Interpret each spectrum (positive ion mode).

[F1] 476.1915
121.0646 13 C8H9O+
145.0284 17 C9H5O2+
177.0547 100 C10H9O3+
314.1378 75 C18H20NO4+
Assignment: Likely formula C24H29NO9 ([M+H]+, ion C24H30NO9+). Class: Organooxygen compounds. Confidence 1.00. Elutes at 2.5 min.
Chance of each structure for C24H29NO9 [M+H]+: 0.47 COc1cc(C=CC(=O)NCCc2ccc(O)cc2)ccc1OC1OC(CO)C(O)C(O)C1O | 0.30 N-feruloyl tyramine-4-O-glucoside, COc1cc(C=CC(=O)NCCc2ccc(OC3OC(CO)C(O)C(O)C3O)cc2)ccc1O | 0.23 something else

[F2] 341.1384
107.0490 2
129.0699 4
133.0652 3
137.0598 100 C8H9O2+
159.0813 3
161.0598 24 C10H9O2+
167.0702 10 C9H11O3+
175.0753 31 C11H11O2+
187.0750 25 C12H11O2+
191.0850 2
199.0754 10 C13H11O2+
203.0868 3
219.0809 13 C16H11O+
221.0964 3
231.0807 7 C17H11O+
234.0667 2
236.0834 2
247.0750 8 C17H11O2+
249.0908 4
251.1070 29 C17H15O2+
259.0769 3
264.0764 2
277.0851 7 C18H13O3+
279.1004 20 C18H15O3+
281.1164 14 C18H17O3+
291.1017 7 C19H15O3+
292.1086 3
296.1024 4
309.1118 11 C19H17O4+
311.1260 20
323.1269 4
341.1419 3 precursor
Assignment: Composition C20H21O5+; not identified further. Confidence 1.00. Elutes at 2.6 min.

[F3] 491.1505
85.0285 6 C4H5O2+
95.0490 3
97.0285 4
105.0182 3
109.0283 6 C6H5O2+
120.0444 3
122.0598 3
123.0440 3
125.0596 2
127.0389 10 C6H7O3+
138.0551 3
145.0500 2
149.0473 5
159.0287 3
165.0420 3
166.0499 100 C8H8NO3+
194.0447 23 C9H8NO4+
195.0523 4
208.0605 13 C10H10NO4+
226.0710 7 C10H12NO5+
447.3473 2
Assignment: Likely formula C19H23NO13 ([M+NH4]+, ion C19H27N2O13+). Class: Organooxygen compounds. Confidence 0.92. Elutes at 2.7 min.
Chance of each structure for C19H23NO13 [M+NH4]+: 0.15 COc1ccc2c(c1)OC(OC1OC(COC(=O)CC(=O)O)C(O)C(O)C1O)C(=O)N2OC (in silico) | 0.85 something else

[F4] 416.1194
95.0494 3
97.9515 2
110.0600 4
120.0446 3
122.0598 3
123.0438 5 C7H7O2+
125.0596 3
137.0597 3
149.0474 10
162.8005 2
162.8195 2
165.0423 5
166.0500 100 C8H8NO3+
194.0445 16 C9H8NO4+
202.1073 6 C9H16NO4+
208.0602 13 C10H10NO4+
216.1222 4
Assignment: Likely formula C17H21NO11 ([M+H]+, ion C17H22NO11+). Confidence 0.92. Elutes at 2.8 min.

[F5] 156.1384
85.0648 100 C5H9O+
110.0707 5
130.0628 8
Assignment: Composition C9H18NO+; not identified further. Confidence 0.99. Elutes at 2.9 min.

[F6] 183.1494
85.0649 11 C5H9O+
90.9477 5
100.0757 27 C5H10NO+
113.9637 55
131.9742 22
141.9585 9
156.1384 100 C9H18NO+
159.9693 10
183.1494 13 precursor
Assignment: Composition C10H19N2O+; not identified further. Possibly formed in the source. Confidence 0.99. Elutes at 2.9 min.

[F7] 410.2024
85.0283 3
97.1012 75 C7H13+
125.0962 76 C8H13O+
141.0185 19 C6H5O4+
142.8482 3
199.1327 100 C11H19O3+
217.1435 67 C11H21O4+
312.1494 3
351.9416 3
Assignment: Likely formula C17H28O10 ([M+NH4]+, ion C17H32NO10+). Confidence 0.99. Elutes at 2.9 min.

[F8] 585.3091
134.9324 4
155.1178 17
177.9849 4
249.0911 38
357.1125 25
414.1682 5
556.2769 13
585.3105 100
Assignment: No annotation. Elutes at 3.0 min.

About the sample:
Species: Zea mays, Bacillus subtilis
Instrument: Q-Exactive
Preparation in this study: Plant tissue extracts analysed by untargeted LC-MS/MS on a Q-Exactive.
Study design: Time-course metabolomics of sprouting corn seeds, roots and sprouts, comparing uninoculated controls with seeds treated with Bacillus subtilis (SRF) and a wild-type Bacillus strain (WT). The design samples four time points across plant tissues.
Material: root
Time: time point T4
Project: Corn Time Laps II
